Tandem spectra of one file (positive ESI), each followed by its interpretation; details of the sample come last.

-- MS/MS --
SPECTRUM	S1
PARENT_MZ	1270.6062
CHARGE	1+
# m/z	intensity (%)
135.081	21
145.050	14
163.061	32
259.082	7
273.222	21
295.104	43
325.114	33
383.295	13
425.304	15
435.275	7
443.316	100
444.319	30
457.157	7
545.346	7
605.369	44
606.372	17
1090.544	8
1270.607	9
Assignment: The ion is C58H96NO29+. RT 3.8 min.
Assigned peaks: 1270.607: C58H96NO29+ precursor; 1090.544: C52H84NO23+ (C6H12O6 lost); 457.157: C17H29O14+; 443.316: C28H43O4+; 435.275: C25H39O6+; 425.304: C28H41O3+; 383.295: C26H39O2+; 325.114: C12H21O10+; 295.104: C11H19O9+; 273.222: C19H29O+; 259.082: C11H15O7+; 163.061: C6H11O5+; 145.050: C6H9O4+; 135.081: C9H11O+
Structure candidates for C58H95NO29 [M+H]+, most likely first: Esculeoside A, CC(=O)OC1CC(COC2OC(CO)C(O)C(O)C2O)CNC12OC1CC3C4CCC5CC(OC6OC(CO)C(OC7OC(CO)C(O)C(OC8OCC(O)C(O)C8O)C7OC7OC(CO)C(O)C(O)C7O)C(O)C6O)CCC5(C)C4CCC3(C)C1C2C, p=30%; CC(=O)OC1C(OC2OC(CO)C(O)C(O)C2O)C(C)CNC12OC1CC3C4CCC5CC(OC6OC(CO)C(OC7OC(CO)C(O)C(OC8OCC(O)C(O)C8O)C7OC7OC(CO)C(O)C(O)C7O)C(O)C6O)CCC5(C)C4CCC3(C)C1C2C, p=4%; something else, p=66%

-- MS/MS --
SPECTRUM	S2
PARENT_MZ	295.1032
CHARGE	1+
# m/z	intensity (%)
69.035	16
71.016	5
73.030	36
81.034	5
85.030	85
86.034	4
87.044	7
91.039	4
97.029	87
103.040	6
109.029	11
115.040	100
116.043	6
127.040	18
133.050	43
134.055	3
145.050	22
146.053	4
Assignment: The ion is C11H19O9+. RT 4.0 min.
Assigned peaks: 145.050: C6H9O4+ (C5H10O5 lost); 133.050: C5H9O4+ (C6H10O5 lost); 127.040: C6H7O3+ (C5H12O6 lost); 115.040: C5H7O3+ (C6H12O6 lost); 109.029: C6H5O2+ (C5H14O7 lost); 103.040: C4H7O3+ (C7H12O6 lost); 97.029: C5H5O2+ (C6H14O7 lost); 87.044: C4H7O2+; 85.030: C4H5O2+; 81.034: C5H5O+; 73.030: C3H5O2+; 69.035: C4H5O+

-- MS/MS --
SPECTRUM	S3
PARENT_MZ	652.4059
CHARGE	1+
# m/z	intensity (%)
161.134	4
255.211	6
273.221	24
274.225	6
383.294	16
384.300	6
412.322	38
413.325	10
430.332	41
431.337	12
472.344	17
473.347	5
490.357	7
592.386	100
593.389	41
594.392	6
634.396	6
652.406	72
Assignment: Likely formula C35H57NO10 ([M+H]+, ion C35H58NO10+). RT 4.0 min.
Assigned peaks: 652.406: C35H58NO10+ precursor; 634.396: C35H56NO9+ (H2O lost); 592.386: C33H54NO8+ (C2H4O2 lost); 490.357: C29H48NO5+ (C6H10O5 lost); 472.344: C29H46NO4+ (C6H12O6 lost); 430.332: C27H44NO3+; 412.322: C27H42NO2+; 383.294: C26H39O2+; 273.221: C19H29O+; 255.211: C19H27+
Structure candidates for C35H57NO10 [M+H]+, most likely first: CC(=O)OC1CC(CO)CNC12OC1CC3C4CCC5CC(OC6OC(CO)C(O)C(O)C6O)CCC5(C)C4CCC3(C)C1C2C (in silico), p=15%; something else, p=85%

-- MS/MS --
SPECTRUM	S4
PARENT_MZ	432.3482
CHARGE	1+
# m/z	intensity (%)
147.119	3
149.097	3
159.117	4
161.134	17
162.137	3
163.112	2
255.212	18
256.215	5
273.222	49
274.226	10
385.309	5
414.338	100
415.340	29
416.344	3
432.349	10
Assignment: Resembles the [M+H]+ spectrum of 22,26-Imino-5alpha-cholestan-3beta,16beta-diol (CC1CCC(C(C)C2C(O)CC3C4CCC5CC(O)CCC5(C)C4CCC32C)NC1, m/z 418.3680); the precursor differs by +O -H2. Formula C27H45NO3, [M+H]+. Treat the relationship as a lead only. RT 4.1 min.
Assigned peaks: 432.349: C27H46NO3+ precursor; 414.338: C27H44NO2+ (H2O lost); 273.222: C19H29O+ (C8H17NO2 lost); 255.212: C19H27+ (C8H19NO3 lost); 161.134: C12H17+; 159.117: C12H15+; 147.119: C11H15+

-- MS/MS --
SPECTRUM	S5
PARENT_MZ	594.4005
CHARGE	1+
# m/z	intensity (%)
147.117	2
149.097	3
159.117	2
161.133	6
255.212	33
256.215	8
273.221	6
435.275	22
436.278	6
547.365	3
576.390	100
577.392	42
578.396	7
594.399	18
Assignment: Likely formula C33H55NO8 ([M+H]+, ion C33H56NO8+). RT 4.1 min.
Assigned peaks: 594.399: C33H56NO8+ precursor; 576.390: C33H54NO7+ (H2O lost); 435.275: C25H39O6+ (C8H17NO2 lost); 273.221: C19H29O+; 255.212: C19H27+; 161.133: C12H17+
Structure candidates for C33H55NO8 [M+H]+, most likely first: CC1CNC2(OC3CC4C5CCC6CC(OC7OC(CO)C(O)C(O)C7O)CCC6(C)C5CCC4(C)C3C2C)C(O)C1 (in silico), p=18%; something else, p=82%

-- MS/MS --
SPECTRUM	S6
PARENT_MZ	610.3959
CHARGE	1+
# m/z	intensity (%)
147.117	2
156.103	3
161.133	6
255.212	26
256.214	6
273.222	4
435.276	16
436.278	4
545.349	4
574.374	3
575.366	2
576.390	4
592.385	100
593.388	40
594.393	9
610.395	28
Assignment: Likely formula C33H55NO9 ([M+H]+, ion C33H56NO9+). Likely class: Steroids and steroid derivatives. RT 4.1 min.
Assigned peaks: 610.395: C33H56NO9+ precursor; 592.385: C33H54NO8+ (H2O lost); 545.349: C32H49O7+ (CH7NO2 lost); 435.276: C25H39O6+ (C8H17NO3 lost); 255.212: C19H27+; 161.133: C12H17+
Structure candidates for C33H55NO9 [M+H]+, most likely first: CC1C2C(CC3C4CCC5CC(OC6OC(CO)C(O)C(O)C6O)CCC5(C)C4CCC32C)OC12NCC(CO)CC2O (in silico), p=18%; something else, p=82%

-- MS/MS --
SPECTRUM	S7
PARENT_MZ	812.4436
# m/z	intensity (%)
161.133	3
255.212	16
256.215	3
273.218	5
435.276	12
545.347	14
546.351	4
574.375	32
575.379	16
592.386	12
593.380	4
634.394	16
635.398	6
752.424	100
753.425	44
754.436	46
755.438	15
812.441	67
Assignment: Not annotated. RT 4.1 min.

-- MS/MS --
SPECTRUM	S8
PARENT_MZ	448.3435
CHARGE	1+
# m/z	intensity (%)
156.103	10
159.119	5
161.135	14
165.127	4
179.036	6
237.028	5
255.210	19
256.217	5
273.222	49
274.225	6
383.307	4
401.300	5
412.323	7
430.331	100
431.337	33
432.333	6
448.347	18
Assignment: The ion is C27H46NO4+. RT 4.1 min.
Assigned peaks: 448.347: C27H46NO4+ precursor; 430.331: C27H44NO3+ (H2O lost); 412.323: C27H42NO2+ (2 H2O lost); 273.222: C19H29O+ (C8H17NO3 lost); 179.036: C9H7O4+; 165.127: C11H17O+; 159.119: C12H15+; 156.103: C8H14NO2+

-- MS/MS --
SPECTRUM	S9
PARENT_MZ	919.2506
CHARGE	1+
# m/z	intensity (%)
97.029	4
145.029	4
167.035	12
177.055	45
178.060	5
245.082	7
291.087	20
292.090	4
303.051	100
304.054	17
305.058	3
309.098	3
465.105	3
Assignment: The ion is C42H47O23+. RT 4.1 min.
Assigned peaks: 303.051: C15H11O7+; 291.087: C15H15O6+; 245.082: C14H13O4+; 177.055: C10H9O3+; 167.035: C8H7O4+; 145.029: C9H5O2+; 97.029: C5H5O2+

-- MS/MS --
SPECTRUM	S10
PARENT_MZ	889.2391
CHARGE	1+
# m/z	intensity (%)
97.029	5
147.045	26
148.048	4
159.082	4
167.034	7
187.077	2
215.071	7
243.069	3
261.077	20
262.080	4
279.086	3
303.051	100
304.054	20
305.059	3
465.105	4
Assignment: The ion is C41H45O22+. Likely class: Flavonoids. RT 4.1 min.
Assigned peaks: 303.051: C15H11O7+; 261.077: C14H13O5+; 215.071: C13H11O3+; 167.034: C8H7O4+; 147.045: C9H7O2+; 97.029: C5H5O2+

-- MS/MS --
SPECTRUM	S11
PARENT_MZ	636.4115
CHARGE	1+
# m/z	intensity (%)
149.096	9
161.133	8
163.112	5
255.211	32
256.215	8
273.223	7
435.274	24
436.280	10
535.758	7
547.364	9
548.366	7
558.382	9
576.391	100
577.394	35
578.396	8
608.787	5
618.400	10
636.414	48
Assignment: Likely formula C35H57NO9 ([M+H]+, ion C35H58NO9+). RT 4.3 min.
Assigned peaks: 636.414: C35H58NO9+ precursor; 618.400: C35H56NO8+ (H2O lost); 576.391: C33H54NO7+ (C2H4O2 lost); 558.382: C33H52NO6+ (C2H6O3 lost); 547.364: C32H51O7+ (C3H7NO2 lost); 435.274: C25H39O6+; 273.223: C19H29O+; 255.211: C19H27+; 163.112: C11H15O+; 161.133: C12H17+; 149.096: C10H13O+
Structure candidates for C35H57NO9 [M+H]+, most likely first: CC(=O)OC1CC(C)CNC12OC1CC3C4CCC5CC(OC6OC(CO)C(O)C(O)C6O)CCC5(C)C4CCC3(C)C1C2C (in silico), p=19%; something else, p=81%

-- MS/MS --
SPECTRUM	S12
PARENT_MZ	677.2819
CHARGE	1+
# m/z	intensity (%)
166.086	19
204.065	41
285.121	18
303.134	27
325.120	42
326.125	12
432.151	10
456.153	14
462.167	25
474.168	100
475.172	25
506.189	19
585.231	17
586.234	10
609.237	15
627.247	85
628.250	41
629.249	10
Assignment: Likely formula C35H40N4O10 ([M+H]+, ion C35H41N4O10+). Likely class: Tetrapyrroles and derivatives. RT 4.5 min.
Assigned peaks: 627.247: C34H35N4O8+ (CH6O2 lost); 609.237: C34H33N4O7+ (CH8O3 lost); 585.231: C33H33N2O8+ (C2H8N2O2 lost); 474.168: C26H24N3O6+; 462.167: C25H24N3O6+; 325.120: C18H17N2O4+; 166.086: C9H12NO2+
Structure candidates for C35H40N4O10 [M+H]+, most likely first: Ep-PxB-3, COC(=O)C1C(=O)c2c([nH]c(Cc3[nH]c(C=O)c(C)c3CCO)c2C)C1c1[nH]c(C=C2NC(=O)C(C(O)CO)=C2C)c(C)c1CCC(=O)O (in silico), p=11%; something else, p=89%

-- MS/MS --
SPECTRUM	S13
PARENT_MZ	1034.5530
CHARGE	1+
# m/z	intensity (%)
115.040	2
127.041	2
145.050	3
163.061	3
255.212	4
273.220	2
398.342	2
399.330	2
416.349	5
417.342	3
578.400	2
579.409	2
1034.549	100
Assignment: Tomatine, CC1CCC2(NC1)OC1CC3C4CCC5CC(OC6OC(CO)C(OC7OC(CO)C(O)C(OC8OCC(O)C(O)C8O)C7OC7OC(CO)C(O)C(O)C7O)C(O)C6O)CCC5(C)C4CCC3(C)C1C2C or a close isomer (C50H83NO21, [M+H]+). RT 4.6 min.
Assigned peaks: 1034.549: C50H84NO21+ precursor; 579.409: C37H55O5+; 399.330: C27H43O2+; 255.212: C19H27+; 163.061: C6H11O5+; 145.050: C6H9O4+; 115.040: C5H7O3+
Structure candidates, most likely first: Tomatine, CC1CCC2(NC1)OC1CC3C4CCC5CC(OC6OC(CO)C(OC7OC(CO)C(O)C(OC8OCC(O)C(O)C8O)C7OC7OC(CO)C(O)C(O)C7O)C(O)C6O)CCC5(C)C4CCC3(C)C1C2C as [M+H]+, p=45%; CC1CCC2(NC1)OC1CC3C4CCC5CC(OC6OC(CO)C(OC7OC(CO)C(OC8OCC(O)C(O)C8O)C(O)C7OC7OC(CO)C(O)C(O)C7O)C(O)C6O)CCC5(C)C4CCC3(C)C1C2C as [M+H]+, p=24%; CC(CN)CCC1(O)OC2CC3C4CCC5CC(OC6OC(CO)C(OC7OC(CO)C(O)C(OC8OCC(O)C(O)C8O)C7OC7OC(CO)C(O)C(O)C7O)C(O)C6O)CCC5(C)C4CCC3(C)C2C1C as [M+H-H2O]+, p=3%; something else, p=28%

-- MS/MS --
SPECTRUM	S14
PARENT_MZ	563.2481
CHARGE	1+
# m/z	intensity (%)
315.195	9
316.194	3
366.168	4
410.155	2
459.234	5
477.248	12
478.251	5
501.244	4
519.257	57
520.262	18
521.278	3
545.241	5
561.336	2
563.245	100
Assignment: Likely formula C27H40O11 ([M+Na]+, ion C27H40NaO11+). RT 4.9 min.
Assigned peaks: 563.245: C27H40NaO11+ precursor; 545.241: C27H38NaO10+ (H2O lost); 519.257: C26H40NaO9+ (CO2 lost); 477.248: C24H38NaO8+ (C3H2O3 lost); 459.234: C24H36NaO7+ (C3H4O4 lost); 315.195: C18H28NaO3+

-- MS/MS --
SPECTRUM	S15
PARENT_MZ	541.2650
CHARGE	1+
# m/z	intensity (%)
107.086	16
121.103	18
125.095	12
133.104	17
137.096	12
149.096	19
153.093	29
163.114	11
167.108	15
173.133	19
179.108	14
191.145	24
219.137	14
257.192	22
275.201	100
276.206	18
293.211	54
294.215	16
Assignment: The ion is C27H41O11+. RT 4.9 min.
Assigned peaks: 293.211: C18H29O3+; 275.201: C18H27O2+; 257.192: C18H25O+; 191.145: C13H19O+; 179.108: C11H15O2+; 173.133: C13H17+; 167.108: C10H15O2+; 163.114: C11H15O+; 153.093: C9H13O2+; 149.096: C10H13O+; 137.096: C9H13O+; 125.095: C8H13O+; 121.103: C9H13+; 107.086: C8H11+

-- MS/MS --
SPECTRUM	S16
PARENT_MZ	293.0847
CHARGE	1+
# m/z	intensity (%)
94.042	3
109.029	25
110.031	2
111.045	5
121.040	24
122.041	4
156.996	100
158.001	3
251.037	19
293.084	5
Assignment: [M+H]+ of C15H16O4S: 4-((4-Isopropoxyphenyl)sulfonyl)phenol, CC(C)Oc1ccc(S(=O)(=O)c2ccc(O)cc2)cc1. RT 5.7 min.
Assigned peaks: 293.084: C15H17O4S+ precursor; 251.037: C12H11O4S+ (C3H6 lost); 156.996: C6H5O3S+ (piece *S(=O)(=O)c1ccc(O)cc1); 111.045: C6H7O2+ (C9H10O2S lost); 109.029: C6H5O2+ (C9H12O2S lost)
Structure candidates for C15H16O4S [M+H]+, most likely first: 4-((4-Isopropoxyphenyl)sulfonyl)phenol, CC(C)Oc1ccc(S(=O)(=O)c2ccc(O)cc2)cc1, p=91%; something else, p=9%

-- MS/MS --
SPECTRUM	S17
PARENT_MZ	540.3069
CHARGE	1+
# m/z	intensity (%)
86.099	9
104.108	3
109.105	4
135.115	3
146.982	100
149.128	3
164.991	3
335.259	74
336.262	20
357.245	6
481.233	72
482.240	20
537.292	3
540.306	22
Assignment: Likely formula C26H48NO7P ([M+Na]+, ion C26H48NNaO7P+). Likely class: Glycerophospholipids. RT 6.4 min.
Assigned peaks: 540.306: C26H48NNaO7P+ precursor; 481.233: C23H39NaO7P+ (C3H9N lost); 146.982: C2H5NaO4P+

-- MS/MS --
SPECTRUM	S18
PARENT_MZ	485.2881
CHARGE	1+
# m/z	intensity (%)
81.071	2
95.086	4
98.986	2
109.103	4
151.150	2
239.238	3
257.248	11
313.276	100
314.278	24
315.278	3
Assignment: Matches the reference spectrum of LPG 16:0: C22H45O9P, ion [M+H]+. RT 6.9 min.
Assigned peaks: 313.276: C19H37O3+ (C3H9O6P lost); 257.248: C16H33O2+; 239.238: C16H31O+; 109.103: C8H13+

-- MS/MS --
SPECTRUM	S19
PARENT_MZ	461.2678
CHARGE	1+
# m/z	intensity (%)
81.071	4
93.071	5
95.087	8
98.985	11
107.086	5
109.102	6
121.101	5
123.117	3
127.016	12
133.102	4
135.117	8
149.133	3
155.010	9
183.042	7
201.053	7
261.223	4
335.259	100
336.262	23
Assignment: Likely formula C23H41O7P ([M+H]+, ion C23H42O7P+). RT 7.0 min.
Assigned peaks: 335.259: C21H35O3+ (C2H7O4P lost); 261.223: C18H29O+; 201.053: C5H14O6P+; 183.042: C5H12O5P+; 155.010: C3H8O5P+; 135.117: C10H15+; 133.102: C10H13+; 127.016: C2H8O4P+; 121.101: C9H13+; 109.102: C8H13+; 107.086: C8H11+; 98.985: H4O4P+; 95.087: C7H11+; 93.071: C7H9+; 81.071: C6H9+
Structure candidates for C23H41O7P [M+H]+, most likely first: CCC=CCC=CCC=CCCCCCCCC(=O)OCC(O)COP(=O)(O)OCC, p=44%; CCC=CCC=CCC=CCCCCCCCC(=O)OC(CO)COP(=O)(O)OCC (in silico), p=4%; something else, p=52%

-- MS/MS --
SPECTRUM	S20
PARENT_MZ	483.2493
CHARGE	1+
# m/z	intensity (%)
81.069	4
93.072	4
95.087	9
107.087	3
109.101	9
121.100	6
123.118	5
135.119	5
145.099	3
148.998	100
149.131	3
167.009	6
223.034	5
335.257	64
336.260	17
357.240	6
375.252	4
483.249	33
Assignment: Likely formula C23H41O7P ([M+Na]+, ion C23H41NaO7P+). RT 7.0 min.
Assigned peaks: 483.249: C23H41NaO7P+ precursor; 223.034: C5H13NaO6P+; 167.009: C2H9NaO5P+; 148.998: C2H7NaO4P+; 135.119: C10H15+; 123.118: C9H15+; 109.101: C8H13+
Structure candidates for C23H41O7P [M+Na]+, most likely first: CCC=CCC=CCC=CCCCCCCCC(=O)OCC(O)COP(=O)(O)OCC, p=43%; CCC=CCC=CCC=CCCCCCCCC(=O)OC(CO)COP(=O)(O)OCC (in silico), p=3%; something else, p=54%

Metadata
Source given for the study: food metagenome
MS platform: maXis
Study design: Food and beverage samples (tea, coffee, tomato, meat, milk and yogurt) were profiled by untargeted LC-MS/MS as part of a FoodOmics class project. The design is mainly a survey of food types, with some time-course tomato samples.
Material: tomato
Extract: ethanol
Method: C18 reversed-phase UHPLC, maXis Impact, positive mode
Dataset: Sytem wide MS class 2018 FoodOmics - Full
